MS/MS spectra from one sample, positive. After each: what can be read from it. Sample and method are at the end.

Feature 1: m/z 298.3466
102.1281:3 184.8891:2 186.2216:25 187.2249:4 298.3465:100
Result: Ion formula C20H44N+; adduct and structure open. Class: Organonitrogen compounds. (p = 0.97). It comes off at 10.8 min.
Peaks:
  102.1281: C6H16N+
  186.2216: C12H28N+
  298.3465: C20H44N+ precursor

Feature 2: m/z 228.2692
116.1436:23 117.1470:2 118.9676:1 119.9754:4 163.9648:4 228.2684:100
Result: Ion formula C15H34N+; adduct and structure open. Class: Organonitrogen compounds. (p = 1.00). It comes off at 10.9 min.
Peaks:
  116.1436: C7H18N+
  228.2684: C15H34N+ precursor

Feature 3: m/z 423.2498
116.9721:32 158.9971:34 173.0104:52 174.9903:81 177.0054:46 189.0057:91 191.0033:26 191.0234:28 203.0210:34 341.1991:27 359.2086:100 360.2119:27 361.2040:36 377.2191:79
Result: No annotation. It comes off at 10.9 min.

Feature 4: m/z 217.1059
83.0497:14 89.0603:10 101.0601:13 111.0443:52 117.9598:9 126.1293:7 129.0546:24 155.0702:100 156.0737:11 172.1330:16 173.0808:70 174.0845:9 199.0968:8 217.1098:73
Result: Ion formula C10H17O5+; adduct and structure open. (p = 0.99). It comes off at 10.9 min.
Peaks:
  83.0497: C5H7O+
  89.0603: C4H9O2+
  101.0601: C5H9O2+
  111.0443: C6H7O2+
  129.0546: C6H9O3+
  155.0702: C8H11O3+
  173.0808: C8H13O4+
  199.0968: C10H15O4+
  217.1098: C10H17O5+ precursor

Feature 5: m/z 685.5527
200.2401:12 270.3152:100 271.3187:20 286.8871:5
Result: No confident match or formula. It comes off at 10.9 min.

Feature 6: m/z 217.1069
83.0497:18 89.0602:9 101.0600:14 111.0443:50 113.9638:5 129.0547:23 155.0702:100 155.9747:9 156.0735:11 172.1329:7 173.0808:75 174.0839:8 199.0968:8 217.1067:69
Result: Ion formula C10H17O5+; adduct and structure open. (p = 0.99). It comes off at 11.0 min.
Peaks:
  83.0497: C5H7O+
  89.0602: C4H9O2+
  101.0600: C5H9O2+
  111.0443: C6H7O2+
  129.0547: C6H9O3+
  155.0702: C8H11O3+
  173.0808: C8H13O4+
  199.0968: C10H15O4+
  217.1067: C10H17O5+ precursor

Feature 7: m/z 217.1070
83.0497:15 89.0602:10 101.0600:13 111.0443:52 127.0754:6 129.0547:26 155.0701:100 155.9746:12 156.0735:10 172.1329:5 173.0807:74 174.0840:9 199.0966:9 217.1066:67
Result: Ion formula C10H17O5+; adduct and structure open. (p = 0.99). It comes off at 11.1 min.
Peaks:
  83.0497: C5H7O+
  89.0602: C4H9O2+
  101.0600: C5H9O2+
  111.0443: C6H7O2+
  127.0754: C7H11O2+
  129.0547: C6H9O3+
  155.0701: C8H11O3+
  173.0807: C8H13O4+
  199.0966: C10H15O4+
  217.1066: C10H17O5+ precursor

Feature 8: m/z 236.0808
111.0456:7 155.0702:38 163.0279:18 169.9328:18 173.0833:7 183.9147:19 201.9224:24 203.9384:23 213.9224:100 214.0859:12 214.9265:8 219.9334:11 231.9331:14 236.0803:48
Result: Unassigned. It comes off at 11.1 min.

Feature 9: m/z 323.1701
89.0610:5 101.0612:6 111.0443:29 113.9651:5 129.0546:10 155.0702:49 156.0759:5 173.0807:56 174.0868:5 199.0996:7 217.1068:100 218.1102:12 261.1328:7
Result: Ion formula C14H27O8+; adduct and structure open. Class: Fatty Acyls. (p = 0.98). It comes off at 11.1 min.
Peaks:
  89.0610: C4H9O2+
  101.0612: C5H9O2+
  111.0443: C6H7O2+
  129.0546: C6H9O3+
  155.0702: C8H11O3+
  173.0807: C8H13O4+
  217.1068: C10H17O5+
  261.1328: C12H21O6+

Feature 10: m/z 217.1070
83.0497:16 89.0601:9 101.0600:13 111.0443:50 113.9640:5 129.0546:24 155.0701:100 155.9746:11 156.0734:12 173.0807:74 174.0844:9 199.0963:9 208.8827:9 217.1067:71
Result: Ion formula C10H17O5+; adduct and structure open. (p = 0.99). It comes off at 11.2 min.
Peaks:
  83.0497: C5H7O+
  89.0601: C4H9O2+
  101.0600: C5H9O2+
  111.0443: C6H7O2+
  129.0546: C6H9O3+
  155.0701: C8H11O3+
  173.0807: C8H13O4+
  199.0963: C10H15O4+
  217.1067: C10H17O5+ precursor

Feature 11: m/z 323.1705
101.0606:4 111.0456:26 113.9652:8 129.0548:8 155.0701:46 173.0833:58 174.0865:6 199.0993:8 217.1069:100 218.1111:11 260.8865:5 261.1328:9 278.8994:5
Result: Ion formula C14H27O8+; adduct and structure open. Class: Fatty Acyls. (p = 0.98). It comes off at 11.2 min.
Peaks:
  101.0606: C5H9O2+
  111.0456: C6H7O2+
  129.0548: C6H9O3+
  155.0701: C8H11O3+
  173.0833: C8H13O4+
  217.1069: C10H17O5+
  261.1328: C12H21O6+

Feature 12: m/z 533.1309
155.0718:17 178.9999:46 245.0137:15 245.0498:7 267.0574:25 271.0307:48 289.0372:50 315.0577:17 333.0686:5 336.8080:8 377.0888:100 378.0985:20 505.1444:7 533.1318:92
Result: No confident match or formula. It comes off at 11.2 min.

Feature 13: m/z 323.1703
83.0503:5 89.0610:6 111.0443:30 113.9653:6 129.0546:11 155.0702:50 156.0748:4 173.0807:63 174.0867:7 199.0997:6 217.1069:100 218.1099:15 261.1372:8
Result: Ion formula C14H27O8+; adduct and structure open. Class: Fatty Acyls. (p = 0.98). It comes off at 11.3 min.
Peaks:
  83.0503: C5H7O+
  89.0610: C4H9O2+
  111.0443: C6H7O2+
  129.0546: C6H9O3+
  155.0702: C8H11O3+
  173.0807: C8H13O4+
  217.1069: C10H17O5+
  261.1372: C12H21O6+

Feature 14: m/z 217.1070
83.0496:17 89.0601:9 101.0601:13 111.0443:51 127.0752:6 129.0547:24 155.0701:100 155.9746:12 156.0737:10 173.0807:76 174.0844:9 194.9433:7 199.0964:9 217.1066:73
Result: Ion formula C10H17O5+; adduct and structure open. (p = 0.99). It comes off at 11.4 min.
Peaks:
  83.0496: C5H7O+
  89.0601: C4H9O2+
  101.0601: C5H9O2+
  111.0443: C6H7O2+
  127.0752: C7H11O2+
  129.0547: C6H9O3+
  155.0701: C8H11O3+
  173.0807: C8H13O4+
  199.0964: C10H15O4+
  217.1066: C10H17O5+ precursor

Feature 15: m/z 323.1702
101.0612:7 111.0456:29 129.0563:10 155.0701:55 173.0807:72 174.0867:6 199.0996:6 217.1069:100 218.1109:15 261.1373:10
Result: Ion formula C14H27O8+; adduct and structure open. Class: Fatty Acyls. (p = 0.98). It comes off at 11.4 min.
Peaks:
  101.0612: C5H9O2+
  111.0456: C6H7O2+
  129.0563: C6H9O3+
  155.0701: C8H11O3+
  173.0807: C8H13O4+
  217.1069: C10H17O5+

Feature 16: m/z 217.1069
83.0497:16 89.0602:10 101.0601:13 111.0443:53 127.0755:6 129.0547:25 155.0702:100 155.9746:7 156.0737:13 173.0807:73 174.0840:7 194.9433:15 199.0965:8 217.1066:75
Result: Ion formula C10H17O5+; adduct and structure open. (p = 0.99). It comes off at 11.5 min.
Peaks:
  83.0497: C5H7O+
  89.0602: C4H9O2+
  101.0601: C5H9O2+
  111.0443: C6H7O2+
  127.0755: C7H11O2+
  129.0547: C6H9O3+
  155.0702: C8H11O3+
  173.0807: C8H13O4+
  199.0965: C10H15O4+
  217.1066: C10H17O5+ precursor

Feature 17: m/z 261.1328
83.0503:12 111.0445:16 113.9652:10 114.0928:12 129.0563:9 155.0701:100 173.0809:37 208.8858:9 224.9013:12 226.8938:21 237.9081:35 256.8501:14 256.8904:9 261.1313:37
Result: Unknown. It comes off at 11.5 min.

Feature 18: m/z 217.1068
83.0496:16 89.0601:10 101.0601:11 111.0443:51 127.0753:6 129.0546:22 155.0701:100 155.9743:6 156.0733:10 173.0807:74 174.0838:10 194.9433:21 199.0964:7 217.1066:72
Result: Ion formula C10H17O5+; adduct and structure open. (p = 0.99). It comes off at 11.6 min.
Peaks:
  83.0496: C5H7O+
  89.0601: C4H9O2+
  101.0601: C5H9O2+
  111.0443: C6H7O2+
  127.0753: C7H11O2+
  129.0546: C6H9O3+
  155.0701: C8H11O3+
  173.0807: C8H13O4+
  199.0964: C10H15O4+
  217.1066: C10H17O5+ precursor

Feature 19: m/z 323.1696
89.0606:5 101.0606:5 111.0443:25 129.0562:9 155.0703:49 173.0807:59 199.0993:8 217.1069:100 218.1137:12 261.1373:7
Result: Ion formula C14H27O8+; adduct and structure open. (p = 0.98). It comes off at 11.6 min.
Peaks:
  89.0606: C4H9O2+
  101.0606: C5H9O2+
  111.0443: C6H7O2+
  129.0562: C6H9O3+
  155.0703: C8H11O3+
  173.0807: C8H13O4+
  217.1069: C10H17O5+
  261.1373: C12H21O6+

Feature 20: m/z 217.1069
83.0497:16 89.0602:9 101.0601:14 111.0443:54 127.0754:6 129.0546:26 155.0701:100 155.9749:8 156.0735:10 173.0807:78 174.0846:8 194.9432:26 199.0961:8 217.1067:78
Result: Ion formula C10H17O5+; adduct and structure open. (p = 0.99). It comes off at 11.7 min.
Peaks:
  83.0497: C5H7O+
  89.0602: C4H9O2+
  101.0601: C5H9O2+
  111.0443: C6H7O2+
  127.0754: C7H11O2+
  129.0546: C6H9O3+
  155.0701: C8H11O3+
  173.0807: C8H13O4+
  199.0961: C10H15O4+
  217.1067: C10H17O5+ precursor

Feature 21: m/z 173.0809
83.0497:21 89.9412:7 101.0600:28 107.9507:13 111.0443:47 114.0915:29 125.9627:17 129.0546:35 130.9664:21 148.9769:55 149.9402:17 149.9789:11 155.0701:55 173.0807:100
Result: Ion formula C8H13O4+; adduct and structure open. Possibly formed in the source. (p = 0.99). It comes off at 11.7 min.
Peaks:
  83.0497: C5H7O+
  101.0600: C5H9O2+
  111.0443: C6H7O2+
  129.0546: C6H9O3+
  155.0701: C8H11O3+
  173.0807: C8H13O4+ precursor

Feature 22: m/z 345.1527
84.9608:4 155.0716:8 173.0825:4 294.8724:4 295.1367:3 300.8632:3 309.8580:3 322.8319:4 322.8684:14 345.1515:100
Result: No annotation. It comes off at 11.7 min.

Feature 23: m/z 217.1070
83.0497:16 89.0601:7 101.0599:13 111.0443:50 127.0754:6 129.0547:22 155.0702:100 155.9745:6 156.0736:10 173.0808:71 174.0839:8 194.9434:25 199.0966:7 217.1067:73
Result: Ion formula C10H17O5+; adduct and structure open. (p = 0.99). It comes off at 11.7 min.
Peaks:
  83.0497: C5H7O+
  89.0601: C4H9O2+
  101.0599: C5H9O2+
  111.0443: C6H7O2+
  127.0754: C7H11O2+
  129.0547: C6H9O3+
  155.0702: C8H11O3+
  173.0808: C8H13O4+
  199.0966: C10H15O4+
  217.1067: C10H17O5+ precursor

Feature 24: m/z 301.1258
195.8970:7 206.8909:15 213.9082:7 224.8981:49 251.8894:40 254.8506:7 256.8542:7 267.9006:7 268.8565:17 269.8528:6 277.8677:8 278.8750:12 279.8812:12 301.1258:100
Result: Unassigned. It comes off at 11.8 min.

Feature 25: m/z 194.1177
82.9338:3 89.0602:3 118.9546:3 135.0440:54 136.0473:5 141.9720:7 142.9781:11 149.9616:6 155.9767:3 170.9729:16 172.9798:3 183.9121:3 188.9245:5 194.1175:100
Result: Ion formula C11H16NO2+; adduct and structure open. (p = 0.90). It comes off at 11.8 min.
Peaks:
  135.0440: C8H7O2+
  194.1175: C11H16NO2+ precursor

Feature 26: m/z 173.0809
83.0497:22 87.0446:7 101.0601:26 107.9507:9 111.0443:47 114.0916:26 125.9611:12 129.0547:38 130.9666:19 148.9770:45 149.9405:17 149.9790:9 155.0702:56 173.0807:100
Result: Ion formula C8H13O4+; adduct and structure open. Possibly formed in the source. (p = 0.99). It comes off at 11.8 min.
Peaks:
  83.0497: C5H7O+
  87.0446: C4H7O2+
  101.0601: C5H9O2+
  111.0443: C6H7O2+
  129.0547: C6H9O3+
  155.0702: C8H11O3+
  173.0807: C8H13O4+ precursor

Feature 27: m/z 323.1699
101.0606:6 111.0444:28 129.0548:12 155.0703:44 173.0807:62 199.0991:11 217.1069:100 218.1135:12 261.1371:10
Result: Ion formula C14H27O8+; adduct and structure open. Class: Fatty Acyls. (p = 0.98). It comes off at 11.8 min.
Peaks:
  101.0606: C5H9O2+
  111.0444: C6H7O2+
  129.0548: C6H9O3+
  155.0703: C8H11O3+
  173.0807: C8H13O4+
  217.1069: C10H17O5+
  261.1371: C12H21O6+

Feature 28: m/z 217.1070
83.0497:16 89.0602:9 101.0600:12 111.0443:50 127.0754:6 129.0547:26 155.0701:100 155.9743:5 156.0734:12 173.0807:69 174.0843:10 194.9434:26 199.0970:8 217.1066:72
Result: Ion formula C10H17O5+; adduct and structure open. (p = 0.99). It comes off at 11.8 min.
Peaks:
  83.0497: C5H7O+
  89.0602: C4H9O2+
  101.0600: C5H9O2+
  111.0443: C6H7O2+
  127.0754: C7H11O2+
  129.0547: C6H9O3+
  155.0701: C8H11O3+
  173.0807: C8H13O4+
  199.0970: C10H15O4+
  217.1066: C10H17O5+ precursor

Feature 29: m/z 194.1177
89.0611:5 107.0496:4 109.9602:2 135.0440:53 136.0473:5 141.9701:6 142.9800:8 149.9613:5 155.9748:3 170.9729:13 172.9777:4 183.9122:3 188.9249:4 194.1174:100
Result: Ion formula C11H16NO2+; adduct and structure open. (p = 0.90). It comes off at 11.9 min.
Peaks:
  107.0496: C7H7O+
  135.0440: C8H7O2+
  194.1174: C11H16NO2+ precursor

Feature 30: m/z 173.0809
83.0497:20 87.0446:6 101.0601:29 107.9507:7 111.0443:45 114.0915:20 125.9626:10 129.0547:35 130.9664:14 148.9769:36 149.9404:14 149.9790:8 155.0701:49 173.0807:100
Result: Ion formula C8H13O4+; adduct and structure open. Possibly formed in the source. (p = 0.99). It comes off at 11.9 min.
Peaks:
  83.0497: C5H7O+
  87.0446: C4H7O2+
  101.0601: C5H9O2+
  111.0443: C6H7O2+
  129.0547: C6H9O3+
  155.0701: C8H11O3+
  173.0807: C8H13O4+ precursor

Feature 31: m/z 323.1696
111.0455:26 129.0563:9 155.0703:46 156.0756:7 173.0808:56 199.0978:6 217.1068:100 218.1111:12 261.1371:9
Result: Ion formula C14H27O8+; adduct and structure open. Class: Fatty Acyls. (p = 0.98). It comes off at 11.9 min.
Peaks:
  111.0455: C6H7O2+
  129.0563: C6H9O3+
  155.0703: C8H11O3+
  173.0808: C8H13O4+
  217.1068: C10H17O5+
  261.1371: C12H21O6+

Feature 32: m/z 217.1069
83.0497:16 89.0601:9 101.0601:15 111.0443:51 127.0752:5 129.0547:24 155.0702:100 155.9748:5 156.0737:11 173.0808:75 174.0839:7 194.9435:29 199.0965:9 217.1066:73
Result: Ion formula C10H17O5+; adduct and structure open. (p = 0.99). It comes off at 11.9 min.
Peaks:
  83.0497: C5H7O+
  89.0601: C4H9O2+
  101.0601: C5H9O2+
  111.0443: C6H7O2+
  127.0752: C7H11O2+
  129.0547: C6H9O3+
  155.0702: C8H11O3+
  173.0808: C8H13O4+
  199.0965: C10H15O4+
  217.1066: C10H17O5+ precursor

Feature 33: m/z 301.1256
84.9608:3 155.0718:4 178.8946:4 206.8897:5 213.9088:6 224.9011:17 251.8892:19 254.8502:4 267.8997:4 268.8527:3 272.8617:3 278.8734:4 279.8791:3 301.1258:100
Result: Unassigned. It comes off at 12.0 min.

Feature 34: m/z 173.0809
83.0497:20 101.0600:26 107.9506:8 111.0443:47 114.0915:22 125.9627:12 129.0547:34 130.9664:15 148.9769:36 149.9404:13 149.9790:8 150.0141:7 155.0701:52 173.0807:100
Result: Ion formula C8H13O4+; adduct and structure open. Possibly formed in the source. (p = 0.99). It comes off at 12.0 min.
Peaks:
  83.0497: C5H7O+
  101.0600: C5H9O2+
  111.0443: C6H7O2+
  129.0547: C6H9O3+
  155.0701: C8H11O3+
  173.0807: C8H13O4+ precursor

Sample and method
Organism or sample type: Homo sapiens
Instrument: Q Exactive
Preparation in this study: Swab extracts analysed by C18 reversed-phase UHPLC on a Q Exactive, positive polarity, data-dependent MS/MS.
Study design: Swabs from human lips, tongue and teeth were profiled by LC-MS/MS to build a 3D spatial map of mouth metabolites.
Material: mouth swab
Method: C18 RP-UHPLC, Q Exactive, positive mode
Project: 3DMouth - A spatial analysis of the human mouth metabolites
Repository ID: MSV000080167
